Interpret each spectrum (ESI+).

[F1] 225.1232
225.124 (47, C11H17N2O3+ (precursor)), 207.100 (5), 198.129 (8), 197.129 (41, C10H17N2O2+ loss of CO), 196.141 (4), 191.023 (4), 187.039 (5), 180.140 (5), 179.120 (13), 173.137 (5), 170.100 (4), 164.091 (4), 162.112 (9), 161.106 (90, C10H13N2+ loss of CH2O2 + H2O), 159.967 (9), 145.083 (15), 144.081 (100, C10H10N+ loss of CH7NO3), 143.075 (6), 141.960 (5), 135.098 (11), 134.097 (96, C9H12N+ loss of C2H5NO3), 130.083 (8), 129.073 (5), 120.081 (5, C8H10N+ loss of C3H7NO3), 119.067 (9), 118.922 (5), 117.066 (7, C4H9N2O2+ loss of C7H8O), 113.072 (4, C5H9N2O+ loss of C6H8O2), 110.073 (4), 106.064 (4, C7H8N+ loss of C4H9NO3), 101.071 (4, C4H9N2O+ loss of C7H8O2), 98.035 (4), 86.095 (26), 84.081 (18, C5H10N+ loss of C6H7NO3), 84.045 (23, C4H6NO+ loss of C7H11NO2), 80.053 (8)
ID: The ion is C11H17N2O3+. (p = 0.98). Elutes at 1.2 min.
Structure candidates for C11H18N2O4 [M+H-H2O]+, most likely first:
Pyroglutamylleucine, CC(C)CC(NC(=O)C1CCC(=O)N1)C(=O)O: 0.17
CC(C)CC1NC(=O)C(CCC(=O)O)NC1=O: 0.06
3-(5-butan-2-yl-3,6-dioxopiperazin-2-yl)propanoic acid, CCC(C)C1NC(=O)C(CCC(=O)O)NC1=O: 0.04
other: 0.73

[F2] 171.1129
171.113 (100, C8H15N2O2+ (precursor)), 154.088 (1), 143.117 (5, C7H15N2O+ loss of CO), 142.105 (6), 141.103 (1, C7H13N2O+ loss of CH2O), 127.090 (1), 126.091 (12, C7H12NO+ loss of CH3NO), 125.117 (1), 115.051 (2, C4H7N2O2+ loss of C4H8), 114.111 (1), 114.091 (13, C6H12NO+ loss of C2H3NO), 113.107 (1, C6H13N2+ loss of C2H2O2), 100.058 (1), 99.054 (1, C4H7N2O+ loss of C4H8O), 98.096 (3, C6H12N+ loss of C2H3NO2), 97.066 (2), 87.055 (5, C3H7N2O+ loss of C5H8O), 86.096 (15, C5H12N+ loss of C3H3NO2), 84.045 (1, C4H6NO+ loss of C4H9NO), 75.056 (1, C2H7N2O+ loss of C6H8O)
ID: The ion is C8H15N2O2+. Class: Carboxylic acids and derivatives. Possibly formed in the source. (p = 1.00). Elutes at 1.1 min.

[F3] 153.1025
153.103 (100, C8H13N2O+ (precursor)), 135.092 (34, C8H11N2+ loss of H2O), 125.071 (2, C6H9N2O+ loss of C2H4), 124.095 (3), 123.091 (34, C7H11N2+ loss of CH2O), 122.083 (6), 121.078 (2), 107.061 (3, C6H7N2+ loss of C2H6O)
ID: The ion is C8H13N2O+. (p = 1.00). Elutes at 1.1 min.

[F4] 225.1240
225.124 (62, C11H17N2O3+ (precursor)), 222.095 (15), 213.090 (9), 208.098 (12, C11H14NO3+ loss of NH3), 207.112 (4, C11H15N2O2+ loss of H2O), 198.135 (13), 197.127 (74, C10H17N2O2+ loss of CO), 196.841 (5), 179.117 (10, C10H15N2O+ loss of CH2O2), 178.120 (5), 169.131 (5), 166.114 (5), 165.098 (4), 163.089 (7), 161.104 (10), 161.086 (7), 153.138 (6, C9H17N2+ loss of C2O3), 152.110 (9), 147.095 (8), 146.078 (8), 145.077 (5, C9H9N2+ loss of C2H8O3), 136.074 (7), 129.062 (9), 121.084 (6), 114.964 (6), 113.073 (7), 112.087 (8), 98.059 (5, C5H8NO+ loss of C6H9NO2), 91.056 (7, C7H7+ loss of C4H10N2O3), 86.096 (100, C5H12N+ loss of C6H5NO3), 86.073 (5), 85.084 (5), 84.079 (7), 84.044 (42, C4H6NO+ loss of C7H11NO2), 84.023 (5), 82.062 (4)
ID: The ion is C11H17N2O3+. (p = 0.92). Elutes at 1.2 min.
Structure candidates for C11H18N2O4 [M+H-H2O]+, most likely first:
Pyroglutamylleucine, CC(C)CC(NC(=O)C1CCC(=O)N1)C(=O)O: 0.15
other: 0.85

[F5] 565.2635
565.263 (10, C25H37N6O9+ (precursor)), 446.733 (6), 332.165 (15), 331.162 (100), 313.150 (6), 235.106 (7), 234.108 (6, C8H16N3O5+), 207.113 (6, C11H15N2O2+), 185.093 (13, C8H13N2O3+), 157.098 (12, C7H13N2O2+), 147.076 (7, C5H11N2O3+), 136.075 (23, C8H10NO+)
ID: Ion C25H37N6O9+, likely [M+H]+ of C25H36N6O9; structure open. (p = 0.98). Elutes at 1.1 min.
Structure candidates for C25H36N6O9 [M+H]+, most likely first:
CC(N)C(=O)NC(Cc1ccc(O)cc1)C(=O)N1CCCC1C(=O)NC(CO)C(=O)NCC(=O)NC(C)C(=O)O (in silico): 0.10
CC(NC(=O)CNC(=O)C(CO)NC(=O)C1CCCN1C(=O)C(C)NC(=O)C(N)Cc1ccc(O)cc1)C(=O)O (in silico): 0.03
other: 0.87

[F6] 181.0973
181.097 (100, C9H13N2O2+ (precursor)), 179.080 (4), 177.829 (3), 164.065 (3), 163.088 (18), 159.971 (4), 159.106 (3), 156.066 (3), 153.136 (7), 153.103 (12, C8H13N2O+ loss of CO), 153.002 (3), 151.078 (3), 150.078 (6), 147.112 (6), 145.075 (6, C9H9N2+ loss of 2 H2O), 140.010 (3), 135.093 (11, C8H11N2+ loss of CH2O2), 134.075 (6), 133.077 (31, C8H9N2+ loss of CH4O2), 129.104 (9), 125.071 (9, C6H9N2O+ loss of C3H4O), 123.086 (3), 122.084 (28), 121.076 (32, C7H9N2+ loss of C2H4O2), 118.055 (7), 116.939 (4), 112.985 (3), 112.077 (3, C6H10NO+ loss of C3H3NO), 112.007 (3), 109.076 (6, C6H9N2+ loss of C3H4O2), 104.017 (4), 86.093 (11), 84.082 (17, C5H10N+ loss of C4H3NO2), 84.041 (5), 81.059 (4), 80.052 (3)
ID: The ion is C9H13N2O2+. (p = 0.99). Elutes at 1.1 min.

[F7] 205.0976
188.072 (100, C11H10NO2+ loss of NH3), 161.103 (4), 159.092 (13, C10H11N2+ loss of CH2O2), 156.083 (13), 149.098 (5, C10H13O+ loss of CN2O), 146.060 (42, C9H8NO+ loss of C2H5NO), 144.081 (27, C10H10N+ loss of CH3NO2), 143.075 (19), 142.067 (13, C10H8N+ loss of CH5NO2), 132.078 (14), 132.031 (4), 131.070 (5), 130.062 (9), 129.100 (8), 128.104 (14), 122.100 (5), 119.062 (6), 118.065 (47, C8H8N+ loss of C3H5NO2), 118.049 (8), 117.057 (7), 116.071 (10, C5H10NO2+ loss of C6H3N), 115.055 (7, C9H7+ loss of C2H6N2O2), 111.065 (6), 110.073 (17), 100.119 (6), 94.051 (5), 91.052 (6), 86.101 (5), 83.060 (4, C4H7N2+ loss of C7H6O2)
ID: Ion C11H13N2O2+, likely [M+H]+ of C11H12N2O2; structure open. (p = 0.84). Elutes at 1.1 min.
Structure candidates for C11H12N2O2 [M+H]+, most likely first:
Tryptophan, NC(Cc1c[nH]c2ccccc12)C(=O)O: 0.26
2-amino-3-(1H-indol-4-yl)propanoic acid, NC(Cc1cccc2[nH]ccc12)C(=O)O: 0.03
other: 0.71

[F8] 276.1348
276.135 (6, C14H18N3O3+ (precursor)), 260.112 (15), 259.108 (100, C14H15N2O3+ loss of NH3), 232.118 (5), 231.114 (64, C13H15N2O2+ loss of CH3NO), 186.091 (4, C12H12NO+ loss of C2H6N2O2), 121.083 (7), 120.081 (87, C8H10N+ loss of C6H8N2O3), 84.044 (10, C4H6NO+ loss of C10H12N2O2)
ID: The ion is C14H18N3O3+. (p = 1.00). Elutes at 1.2 min.
Structure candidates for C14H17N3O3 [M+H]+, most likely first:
Cyclo(S-Phe-S-Gln), NC(=O)CCC1NC(=O)C(Cc2ccccc2)NC1=O: 0.30
other: 0.70

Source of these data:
Study organism: Escherichia coli
Acquired on: maXis 4G
Study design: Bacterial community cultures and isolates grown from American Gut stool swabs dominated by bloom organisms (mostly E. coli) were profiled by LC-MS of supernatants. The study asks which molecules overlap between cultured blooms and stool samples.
Material: culture supernatant
Extract: solid-phase extraction, methanol eluate
Medium: tryptic soy broth
Study: AMG Bloom Attack
Tags: bacteria, cultures, bloom
